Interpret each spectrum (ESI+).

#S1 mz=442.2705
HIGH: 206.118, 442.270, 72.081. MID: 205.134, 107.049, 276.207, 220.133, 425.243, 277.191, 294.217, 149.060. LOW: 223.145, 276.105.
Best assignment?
C25H36N3O4+; most likely C25H35N3O4 as [M+H]+. No structure assigned. Class: Phenols. Elutes at 170 s.
Structure candidates for C25H35N3O4 [M+H]+, most likely first: NCCCCN(CCCNC(=O)CCc1ccc(O)cc1)C(=O)CCc1ccc(O)cc1 (in silico), p=17% | O=C(CCc1ccc(O)cc1)NCCCCNCCCNC(=O)CCc1ccc(O)cc1 (in silico), p=3% | not listed, p=80%
Annotated peaks: 442.270 precursor | 425.243 C25H33N2O4+ (loss of NH3) | 294.217 C16H28N3O2+ (loss of C9H8O2) | 277.191 C16H25N2O2+ (loss of C9H11NO2) | 276.207 C16H26N3O+ (loss of C9H10O3) | 223.145 C12H19N2O2+ | 220.133 C13H18NO2+ | 206.118 C12H16NO2+ | 205.134 C12H17N2O+ | 149.060 C9H9O2+ | 107.049 C7H7O+ | 72.081 C4H10N+

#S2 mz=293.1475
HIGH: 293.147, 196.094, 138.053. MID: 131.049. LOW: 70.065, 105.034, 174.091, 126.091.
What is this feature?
C13H22N2NaO4+; most likely C13H22N2O4 as [M+Na]+. No structure assigned. Class: Carboxylic acids and derivatives. Elutes at 171 s.
Annotated peaks: 293.147 precursor | 196.094 C8H15NNaO3+ (loss of C5H7NO) | 174.091 C11H12NO+ (loss of C2H10NNaO3) | 138.053 C5H9NNaO2+ (loss of C8H13NO2) | 131.049 C9H7O+ (loss of C4H15N2NaO3) | 126.091 C7H12NO+ (loss of C6H10NNaO3) | 105.034 C7H5O+ (loss of C6H17N2NaO3) | 70.065 C4H8N+

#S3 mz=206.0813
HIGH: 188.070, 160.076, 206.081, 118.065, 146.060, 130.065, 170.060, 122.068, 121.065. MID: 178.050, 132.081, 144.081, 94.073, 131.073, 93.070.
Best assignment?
[M+H]+ of Indolelactic acid (C11H11NO3); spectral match. O=C(O)C(O)Cc1c[nH]c2ccccc12. Class: Organoheterocyclic compounds / Indoles and derivatives. Elutes at 172 s.
Annotated peaks: 206.081 precursor | 188.070 C11H10NO2+ (loss of H2O) | 170.060 C11H8NO+ (loss of 2 H2O) | 160.076 C10H10NO+ (loss of CH2O2) | 146.060 C9H8NO+ (loss of C2H4O2) | 144.081 C10H10N+ (loss of CH2O3) | 132.081 C9H10N+ (*Cc1c[nH]c2ccccc12) | 130.065 C9H8N+ indolylmethyl (quinolinium) | 118.065 C8H8N+ (*c1c[nH]c2ccccc12)

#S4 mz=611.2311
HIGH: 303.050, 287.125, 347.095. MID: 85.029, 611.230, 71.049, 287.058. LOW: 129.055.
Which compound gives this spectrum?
C27H40NaO14+; most likely C27H40O14 as [M+Na]+. No structure assigned. Elutes at 175 s.
Annotated peaks: 611.230 precursor | 347.095 C12H20NaO10+ | 303.050 C15H11O7+ | 287.125 C15H20NaO4+ | 129.055 C6H9O3+ | 85.029 C4H5O2+ | 71.049 C4H7O+

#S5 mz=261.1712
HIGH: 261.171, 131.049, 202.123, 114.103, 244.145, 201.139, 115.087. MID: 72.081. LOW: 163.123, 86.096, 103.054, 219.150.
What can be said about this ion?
Level 3: related to the [M+H]+ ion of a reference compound, C=CC(=O)NCCCCN=C(N)N, with +C6H4 (+76.0313 Da). (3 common, 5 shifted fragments) Likely C14H20N4O, observed as [M+H]+. The formula is firmer than the structure. Elutes at 180 s.
Annotated peaks: 261.171 precursor | 244.145 C14H18N3O+ (loss of NH3) | 219.150 C13H19N2O+ (loss of CH2N2) | 202.123 C13H16NO+ (loss of CH5N3) | 201.139 C13H17N2+ (loss of CH4N2O) | 131.049 C9H7O+ (loss of C5H14N4) | 115.087 C5H11N2O+ (loss of C9H10N2) | 114.103 C5H12N3+ (loss of C9H9NO) | 72.081 C4H10N+ (loss of C10H11N3O)

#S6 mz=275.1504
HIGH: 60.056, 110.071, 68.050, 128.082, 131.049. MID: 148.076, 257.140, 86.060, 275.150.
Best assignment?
Ion formula probably C14H19N4O2+. Elutes at 183 s.
Annotated peaks: 275.150 precursor | 257.140 C14H17N4O+ (loss of H2O) | 148.076 C9H10NO+ (loss of C5H9N3O) | 131.049 C9H7O+ (loss of C5H12N4O) | 128.082 C5H10N3O+ (loss of C9H9NO) | 110.071 C5H8N3+ (loss of C9H11NO2) | 86.060 C4H8NO+ (loss of C10H11N3O) | 68.050 C4H6N+

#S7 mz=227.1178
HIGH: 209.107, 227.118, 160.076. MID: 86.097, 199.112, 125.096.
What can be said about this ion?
Composition C14H15N2O+; not identified further. Elutes at 184 s.
Annotated peaks: 227.118 precursor | 209.107 C14H13N2+ (loss of H2O) | 160.076 C10H10NO+ (loss of C4H5N)

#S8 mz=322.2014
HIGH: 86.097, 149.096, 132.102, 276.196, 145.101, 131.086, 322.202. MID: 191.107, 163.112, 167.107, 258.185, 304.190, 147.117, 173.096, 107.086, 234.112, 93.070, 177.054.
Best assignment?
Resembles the [M+H]+ spectrum of JA-L-Ile (CCC=CCC1C(=O)CCC1CC(=O)NC(C(=O)O)C(C)CC, m/z 324.2169); the precursor differs by -H2. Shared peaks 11, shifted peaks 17. Ion C18H28NO4+, neutral C18H27NO4. The link is tentative. Elutes at 186 s.
Annotated peaks: 322.202 precursor | 276.196 C17H26NO2+ (loss of CH2O2) | 258.185 C17H24NO+ (loss of CH2O2 + H2O) | 191.107 C12H15O2+ (loss of C6H13NO2) | 173.096 C12H13O+ (loss of C6H15NO3) | 163.112 C11H15O+ (loss of C7H13NO3) | 149.096 C10H13O+ (loss of C8H15NO3) | 147.117 C11H15+ (loss of C7H13NO4) | 145.101 C11H13+ (loss of C7H15NO4) | 132.102 C6H14NO2+ (loss of C12H14O2) | 131.086 C10H11+ (loss of C8H17NO4) | 107.086 C8H11+ | 93.070 C7H9+ | 86.097 C5H12N+

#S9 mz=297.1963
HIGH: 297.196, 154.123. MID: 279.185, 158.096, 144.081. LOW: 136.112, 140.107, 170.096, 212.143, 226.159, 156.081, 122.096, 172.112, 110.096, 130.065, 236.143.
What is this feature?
C19H25N2O+; most likely C19H24N2O as [M+H]+. No structure assigned. Elutes at 188 s.
Structure candidates for C19H24N2O [M+H]+, most likely first: Voaphylline, CCC12CCc3[nH]c4ccccc4c3CCN(CC3OC31)C2, p=45% | 14-Isoeburnamine, CCC12CCCN3CCc4c(n(c5ccccc45)C(O)C1)C32, p=8% | c1ccc2c3c([nH]c2c1)CCC12CCOC1CCN(CC3)C2, p=7% | CCC1(CC=O)CCCN2CCc3c([nH]c4ccccc34)C21, p=5% | not listed, p=35%
Annotated peaks: 297.196 precursor | 279.185 C19H23N2+ (loss of H2O) | 236.143 C17H18N+ (loss of C2H7NO) | 226.159 C16H20N+ (loss of C3H5NO) | 212.143 C15H18N+ (loss of C4H7NO) | 172.112 C12H14N+ (loss of C7H11NO) | 170.096 C12H12N+ (loss of C7H13NO) | 158.096 C11H12N+ (loss of C8H13NO) | 156.081 C11H10N+ (loss of C8H15NO) | 154.123 C9H16NO+ (loss of C10H9N) | 144.081 C10H10N+ (loss of C9H15NO) | 140.107 C8H14NO+ (loss of C11H11N) | 136.112 C9H14N+ (loss of C10H11NO) | 130.065 C9H8N+ (loss of C10H17NO) | 122.096 C8H12N+ (loss of C11H13NO) | 110.096 C7H12N+ (loss of C12H13NO)

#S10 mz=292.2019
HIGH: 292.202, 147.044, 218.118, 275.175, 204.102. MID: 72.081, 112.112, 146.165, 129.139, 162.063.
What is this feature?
Composition C16H26N3O2+; not identified further. Class: Benzene and substituted derivatives. Elutes at 189 s.
Annotated peaks: 292.202 precursor | 275.175 C16H23N2O2+ (loss of NH3) | 218.118 C13H16NO2+ (loss of C3H10N2) | 204.102 C12H14NO2+ (loss of C4H12N2) | 147.044 C9H7O2+ (loss of C7H19N3) | 146.165 C7H20N3+ (loss of C9H6O2) | 129.139 C7H17N2+ (loss of C9H9NO2) | 112.112 C7H14N+ (loss of C9H12N2O2) | 72.081 C4H10N+

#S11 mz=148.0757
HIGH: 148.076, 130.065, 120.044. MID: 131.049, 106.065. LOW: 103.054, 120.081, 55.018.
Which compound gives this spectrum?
C9H10NO+; most likely C9H9NO as [M+H]+. No structure assigned. Elutes at 190 s.
Annotated peaks: 148.076 precursor | 131.049 C9H7O+ (loss of NH3) | 130.065 C9H8N+ (loss of H2O) | 120.081 C8H10N+ (loss of CO) | 120.044 C7H6NO+ (loss of C2H4) | 106.065 C7H8N+ (loss of C2H2O) | 103.054 C8H7+ (loss of CH3NO) | 55.018 C3H3O+ (loss of C6H7N)

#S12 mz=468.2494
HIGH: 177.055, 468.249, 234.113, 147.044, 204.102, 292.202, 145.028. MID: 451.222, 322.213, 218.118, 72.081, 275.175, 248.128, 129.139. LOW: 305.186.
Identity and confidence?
Composition C26H34N3O5+; not identified further. Class: Cinnamic acids and derivatives. Elutes at 191 s.
Annotated peaks: 468.249 precursor | 451.222 C26H31N2O5+ (loss of NH3) | 322.213 C17H28N3O3+ (loss of C9H6O2) | 305.186 C17H25N2O3+ (loss of C9H9NO2) | 292.202 C16H26N3O2+ (loss of C10H8O3) | 275.175 C16H23N2O2+ (loss of C10H11NO3) | 248.128 C14H18NO3+ | 234.113 C13H16NO3+ | 218.118 C13H16NO2+ | 204.102 C12H14NO2+ | 177.055 C10H9O3+ | 147.044 C9H7O2+ | 145.028 C9H5O2+ | 129.139 C7H17N2+ | 72.081 C4H10N+

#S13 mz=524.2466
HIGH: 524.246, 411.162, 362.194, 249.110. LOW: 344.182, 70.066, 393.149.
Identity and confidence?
C24H39NNaO10+; most likely C24H39NO10 as [M+Na]+. No structure assigned. Elutes at 192 s.
Annotated peaks: 524.246 precursor | 411.162 C18H28NaO9+ (loss of C6H11NO) | 362.194 C18H29NNaO5+ (loss of C6H10O5) | 249.110 C12H18NaO4+ | 70.066 C4H8N+

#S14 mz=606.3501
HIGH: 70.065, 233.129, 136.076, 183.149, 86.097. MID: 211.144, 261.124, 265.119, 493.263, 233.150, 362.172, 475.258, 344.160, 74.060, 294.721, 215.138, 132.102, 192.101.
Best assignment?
C30H48N5O8+; most likely C30H47N5O8 as [M+H]+. No structure assigned. Class: Polypeptides. Elutes at 194 s.
Annotated peaks: 475.258 C29H35N2O4+ (loss of CH13N3O4) | 362.172 C18H24N3O5+ | 344.160 C18H22N3O4+ | 265.119 C13H17N2O4+ | 261.124 C14H17N2O3+ | 233.150 C10H21N2O4+ | 233.129 C13H17N2O2+ | 215.138 C10H19N2O3+ | 211.144 C11H19N2O2+ | 192.101 C11H14NO2+ | 183.149 C10H19N2O+ | 136.076 C8H10NO+ | 132.102 C6H14NO2+ | 86.097 C5H12N+ | 74.060 C3H8NO+ | 70.065 C4H8N+

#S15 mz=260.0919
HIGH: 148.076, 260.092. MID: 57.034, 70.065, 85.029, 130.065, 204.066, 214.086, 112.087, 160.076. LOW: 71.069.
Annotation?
C14H14NO4+; most likely C14H13NO4 as [M+H]+. No structure assigned. Elutes at 194 s.
Structure candidates for C14H13NO4 [M+H]+, most likely first: O=C1CCC(C(=O)N2CCC(=O)c3ccccc32)O1 (in silico), p=10% | not listed, p=90%
Annotated peaks: 260.092 precursor | 214.086 C13H12NO2+ (loss of CH2O2) | 204.066 C11H10NO3+ (loss of C3H4O) | 160.076 C10H10NO+ (loss of C4H4O3) | 148.076 C9H10NO+ (loss of C5H4O3) | 130.065 C9H8N+ (loss of C5H6O4) | 85.029 C4H5O2+ (loss of C10H9NO2) | 70.065 C4H8N+ (loss of C10H6O4) | 57.034 C3H5O+

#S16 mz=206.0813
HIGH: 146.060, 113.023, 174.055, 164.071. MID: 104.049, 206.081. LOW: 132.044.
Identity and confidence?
Composition C11H12NO3+; not identified further. Elutes at 195 s.
Annotated peaks: 206.081 precursor | 174.055 C10H8NO2+ (loss of CH4O) | 164.071 C9H10NO2+ (loss of C2H2O) | 146.060 C9H8NO+ (loss of C2H4O2) | 132.044 C8H6NO+ (loss of C3H6O2) | 113.023 C5H5O3+ (loss of C6H7N) | 104.049 C7H6N+ (loss of C4H6O3)

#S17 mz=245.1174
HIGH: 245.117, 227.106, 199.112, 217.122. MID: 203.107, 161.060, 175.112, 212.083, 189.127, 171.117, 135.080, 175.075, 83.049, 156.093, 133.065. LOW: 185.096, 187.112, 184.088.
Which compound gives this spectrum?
Composition C15H17O3+; not identified further. Class: Prenol lipids. Elutes at 195 s.
Annotated peaks: 245.117 precursor | 227.106 C15H15O2+ (loss of H2O) | 217.122 C14H17O2+ (loss of CO) | 212.083 C14H12O2+• | 203.107 C13H15O2+ (loss of C2H2O) | 199.112 C14H15O+ (loss of CH2O2) | 189.127 C13H17O+ (loss of C2O2) | 187.112 C13H15O+ (loss of C2H2O2) | 185.096 C13H13O+ (loss of C2H4O2) | 175.112 C12H15O+ (loss of C3H2O2) | 175.075 C11H11O2+ (loss of C4H6O) | 171.117 C13H15+ (loss of C2H2O3) | 161.060 C10H9O2+ (loss of C5H8O) | 156.093 C12H12+• | 135.080 C9H11O+ (loss of C6H6O2) | 133.065 C9H9O+ (loss of C6H8O2) | 83.049 C5H7O+ (loss of C10H10O2)

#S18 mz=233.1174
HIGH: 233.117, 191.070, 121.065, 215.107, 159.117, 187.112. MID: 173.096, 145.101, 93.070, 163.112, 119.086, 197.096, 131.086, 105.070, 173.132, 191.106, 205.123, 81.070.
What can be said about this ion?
Composition C14H17O3+; not identified further. Elutes at 196 s.
Annotated peaks: 233.117 precursor | 215.107 C14H15O2+ (loss of H2O) | 205.123 C13H17O2+ (loss of CO) | 197.096 C14H13O+ (loss of 2 H2O) | 191.106 C12H15O2+ (loss of C2H2O) | 191.070 C11H11O3+ (loss of C3H6) | 187.112 C13H15O+ (loss of CH2O2) | 173.096 C12H13O+ (loss of C2H4O2) | 163.112 C11H15O+ (loss of C3H2O2) | 159.117 C12H15+ (loss of C2H2O3) | 145.101 C11H13+ (loss of C3H4O3) | 131.086 C10H11+ (loss of C4H6O3) | 121.065 C8H9O+ (loss of C6H8O2) | 119.086 C9H11+ (loss of C5H6O3) | 105.070 C8H9+ (loss of C6H8O3) | 93.070 C7H9+ (loss of C7H8O3) | 81.070 C6H9+ (loss of C8H8O3)

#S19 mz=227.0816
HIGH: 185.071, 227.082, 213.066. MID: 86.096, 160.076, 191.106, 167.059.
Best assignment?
C13H11N2O2+; most likely C13H10N2O2 as [M+H]+. No structure assigned. Elutes at 202 s.
Structure candidates for C13H10N2O2 [M+H]+, most likely first: methyl 9H-pyrido[3,4-b]indole-3-carboxylate, COC(=O)c1cc2c(cn1)[nH]c1ccccc12, p=42% | COC(=O)c1nccc2c1[nH]c1ccccc12, p=16% | methyl 1H-benzo[f]benzimidazole-2-carboxylate, COC(=O)c1nc2cc3ccccc3cc2[nH]1, p=4% | not listed, p=38%
Annotated peaks: 227.082 precursor | 213.066 C12H9N2O2+ (loss of CH2) | 185.071 C11H9N2O+ (loss of C2H2O) | 160.076 C10H10NO+ (loss of C3HNO)

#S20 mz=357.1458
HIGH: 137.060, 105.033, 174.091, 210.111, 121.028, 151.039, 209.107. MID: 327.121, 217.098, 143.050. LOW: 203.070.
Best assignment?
Not annotated. Elutes at 205 s.

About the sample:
Source given for the study: environmental samples
Mass spectrometer: Q Exactive
Preparation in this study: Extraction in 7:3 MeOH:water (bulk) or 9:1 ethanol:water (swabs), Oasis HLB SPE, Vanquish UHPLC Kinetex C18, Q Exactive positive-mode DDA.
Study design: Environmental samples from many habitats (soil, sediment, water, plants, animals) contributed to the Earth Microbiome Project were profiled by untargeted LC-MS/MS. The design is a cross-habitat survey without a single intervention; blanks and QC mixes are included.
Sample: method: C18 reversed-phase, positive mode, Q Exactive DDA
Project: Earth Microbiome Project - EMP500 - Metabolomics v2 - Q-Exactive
Keywords: Earth Microbiome Project, Sequencing, Soil, Sediment, Animal, Water
